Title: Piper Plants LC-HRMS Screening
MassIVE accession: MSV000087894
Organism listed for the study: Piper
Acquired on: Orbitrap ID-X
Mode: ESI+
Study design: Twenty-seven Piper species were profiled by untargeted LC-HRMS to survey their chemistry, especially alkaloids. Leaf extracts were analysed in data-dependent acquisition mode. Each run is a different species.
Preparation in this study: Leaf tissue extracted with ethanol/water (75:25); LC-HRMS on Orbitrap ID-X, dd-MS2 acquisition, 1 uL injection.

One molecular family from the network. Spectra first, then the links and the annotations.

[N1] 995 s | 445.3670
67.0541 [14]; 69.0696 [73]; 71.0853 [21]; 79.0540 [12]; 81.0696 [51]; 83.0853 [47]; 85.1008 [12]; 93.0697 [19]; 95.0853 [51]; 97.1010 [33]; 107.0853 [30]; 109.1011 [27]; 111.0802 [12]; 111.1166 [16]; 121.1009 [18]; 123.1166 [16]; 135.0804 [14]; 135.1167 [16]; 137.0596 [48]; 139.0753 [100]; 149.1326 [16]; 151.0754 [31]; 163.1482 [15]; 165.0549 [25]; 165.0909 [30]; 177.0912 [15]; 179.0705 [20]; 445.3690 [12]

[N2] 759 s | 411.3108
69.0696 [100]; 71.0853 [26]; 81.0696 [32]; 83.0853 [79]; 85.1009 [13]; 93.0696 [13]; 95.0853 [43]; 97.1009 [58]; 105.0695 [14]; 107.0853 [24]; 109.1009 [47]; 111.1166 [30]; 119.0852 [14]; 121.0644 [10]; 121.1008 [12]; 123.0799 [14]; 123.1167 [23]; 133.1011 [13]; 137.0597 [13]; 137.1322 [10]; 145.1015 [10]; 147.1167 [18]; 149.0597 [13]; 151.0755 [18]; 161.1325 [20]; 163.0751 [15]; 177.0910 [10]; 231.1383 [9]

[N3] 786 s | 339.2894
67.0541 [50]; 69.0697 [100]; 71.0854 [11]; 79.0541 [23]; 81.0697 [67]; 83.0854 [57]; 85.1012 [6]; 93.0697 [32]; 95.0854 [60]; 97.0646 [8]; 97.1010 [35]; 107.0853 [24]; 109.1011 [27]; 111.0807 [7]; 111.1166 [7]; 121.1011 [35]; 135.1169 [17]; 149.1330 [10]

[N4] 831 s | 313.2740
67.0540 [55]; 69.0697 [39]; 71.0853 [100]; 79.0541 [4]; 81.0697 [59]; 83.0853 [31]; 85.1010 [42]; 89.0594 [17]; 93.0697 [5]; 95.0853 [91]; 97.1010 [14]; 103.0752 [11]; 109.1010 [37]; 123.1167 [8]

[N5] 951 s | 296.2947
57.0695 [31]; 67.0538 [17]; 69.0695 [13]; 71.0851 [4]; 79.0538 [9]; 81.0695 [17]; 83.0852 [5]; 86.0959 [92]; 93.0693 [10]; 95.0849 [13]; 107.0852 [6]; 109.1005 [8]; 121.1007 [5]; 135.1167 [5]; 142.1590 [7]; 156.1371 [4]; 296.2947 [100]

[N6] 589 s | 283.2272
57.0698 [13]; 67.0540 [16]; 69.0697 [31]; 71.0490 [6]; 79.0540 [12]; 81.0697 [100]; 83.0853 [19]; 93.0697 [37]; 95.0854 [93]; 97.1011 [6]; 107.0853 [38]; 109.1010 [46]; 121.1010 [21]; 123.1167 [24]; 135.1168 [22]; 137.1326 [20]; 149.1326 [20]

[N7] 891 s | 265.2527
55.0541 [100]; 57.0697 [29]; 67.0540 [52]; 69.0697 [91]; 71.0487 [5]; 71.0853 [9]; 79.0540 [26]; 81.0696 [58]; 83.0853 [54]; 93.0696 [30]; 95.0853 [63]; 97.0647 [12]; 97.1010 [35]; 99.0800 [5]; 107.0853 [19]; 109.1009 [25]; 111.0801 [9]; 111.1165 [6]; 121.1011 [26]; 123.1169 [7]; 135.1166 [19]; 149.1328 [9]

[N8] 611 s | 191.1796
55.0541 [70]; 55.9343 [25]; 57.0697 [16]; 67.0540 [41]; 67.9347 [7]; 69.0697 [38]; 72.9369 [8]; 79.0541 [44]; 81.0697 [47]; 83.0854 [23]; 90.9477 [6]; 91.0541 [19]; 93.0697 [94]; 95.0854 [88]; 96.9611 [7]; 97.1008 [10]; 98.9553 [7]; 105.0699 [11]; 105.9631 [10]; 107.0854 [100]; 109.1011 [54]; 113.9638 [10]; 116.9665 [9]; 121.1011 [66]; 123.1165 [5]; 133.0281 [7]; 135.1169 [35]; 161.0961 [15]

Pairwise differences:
N3 - N7: 74.0367 (+C3H6O2)
N3 - N6: 56.0622 (+C4H8)
N3 - N4: 26.0154 (+C2H2)
N2 - N3: 72.0214 (+C3H4O2)
N1 - N3: 106.0776 (+C8H10)
N5 - N7: 31.0420 (+CH5N)
N7 - N8: 74.0731 (+C4H10O)

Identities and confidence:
N3: Likely formula C21H40O4 ([M+H-H2O]+, ion C21H39O3+). Likely class: Glycerolipids.
N7: Peaks explained: 95.0853 C7H11+, 81.0696 C6H9+, 69.0697 C5H9+, 55.0541 C4H7+. [M+H-H2O]+ of FA 18:1, C18H34O2; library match, given at the level the spectrum supports. The chain is known only by its carbons and double bonds. Compound class: fatty acid.
N6: Fragments: 95.0854 C7H11+, 81.0697 C6H9+. The ion is C17H31O3+.
N4: The ion is C19H37O3+. Likely class: Glycerolipids.
N2: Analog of Radiclonic acid (CCC(C)CC(C)CC(CO)CC(C)C=C(C)C=C(CC(C)C(=O)O)C(=O)O); mass difference +14.0157, +CH2. Ion C24H43O5+, neutral C24H42O5. Treat the relationship as a lead only.
N1: Fragment formulas: 139.0753 C8H11O2+, 137.0596 C8H9O2+, 95.0853 C7H11+, 83.0853 C6H11+, 81.0696 C6H9+, 69.0696 C5H9+. The ion is C29H49O3+.
N5: Likely formula C19H37NO ([M+H]+, ion C19H38NO+).
N8: Assigned ions: 107.0854 C8H11+, 95.0854 C7H11+, 93.0697 C7H9+, 55.0541 C4H7+. The ion is C14H23+.
